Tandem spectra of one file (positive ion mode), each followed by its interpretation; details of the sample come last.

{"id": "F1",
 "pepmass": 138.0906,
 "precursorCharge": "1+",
 "ions": [[41.0393,0.10,"C3H5+ (loss of C5H7NO)"],[42.0336,0.06,"C2H4N+ (loss of C6H8O)"],[43.0171,0.03,"C2H3O+ (loss of C6H9N)"],[94.0644,0.05,"C6H8N+ (loss of C2H4O)"],[95.0723,0.09],[109.0742,0.02],[121.0885,0.45],[122.0592,0.10,"C7H8NO+ (loss of CH4)"],[138.0900,1.00,"precursor"]]}
Assignment: Composition C8H12NO+; not identified further. Confidence 0.99.
Structure candidates, most likely first: 0.17 2,4,6-Trimethylpyridine 1-oxide, Cc1cc(C)[n+]([O-])c(C)c1 as [M+H]+ | 0.09 1-hydroxy-3,4,5-trimethylpyridin-1-ium, Cc1c[n+](O)cc(C)c1C as [M]+ | 0.09 1-hydroxy-2,3,4-trimethylpyridin-1-ium, Cc1cc[n+](O)c(C)c1C as [M]+ | 0.08 1-hydroxy-2,3,6-trimethylpyridin-1-ium, Cc1ccc(C)[n+](O)c1C as [M]+ | 0.04 2,4,5-trimethyl-1-oxidopyridin-1-ium, Cc1cc(C)[n+]([O-])cc1C as [M+H]+ | 0.53 something else

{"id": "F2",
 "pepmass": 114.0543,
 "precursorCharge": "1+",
 "ions": [[41.0392,0.11,"C3H5+ (loss of C2H3NO2)"],[42.0343,0.09,"C2H4N+ (loss of C3H4O2)"],[54.0348,0.03],[56.0497,1.00,"C3H6N+ (loss of C2H2O2)"],[58.0295,0.17,"C2H4NO+ (loss of C3H4O)"],[58.0656,0.06,"C3H8N+ (loss of C2O2)"],[59.0127,0.19,"C2H3O2+ (loss of C3H5N)"],[68.0495,0.04,"C4H6N+ (loss of CH2O2)"],[86.0605,0.31,"C4H8NO+ (loss of CO)"]]}
Assignment: Composition C5H8NO2+; not identified further. Confidence 0.91.

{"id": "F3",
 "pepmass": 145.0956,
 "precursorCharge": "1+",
 "ions": [[55.9345,0.05],[56.0498,0.90,"C3H6N+ (loss of C3H7NO2)"],[58.0654,1.00,"C3H8N+ (loss of C3H5NO2)"],[69.0315,0.09],[71.0605,0.21,"C3H7N2+ (loss of C3H6O2)"],[86.0823,0.10],[100.0664,0.06],[102.0515,0.05],[103.9535,0.05],[116.0691,0.24,"C5H10NO2+ (loss of CH3N)"]]}
Assignment: C6H13N2O2+; most likely C6H12N2O2 as [M+H]+. No structure assigned. Confidence 0.91.

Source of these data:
Organism: Homo sapiens
Instrument: 6545 Q-TOF LC/MS
Title: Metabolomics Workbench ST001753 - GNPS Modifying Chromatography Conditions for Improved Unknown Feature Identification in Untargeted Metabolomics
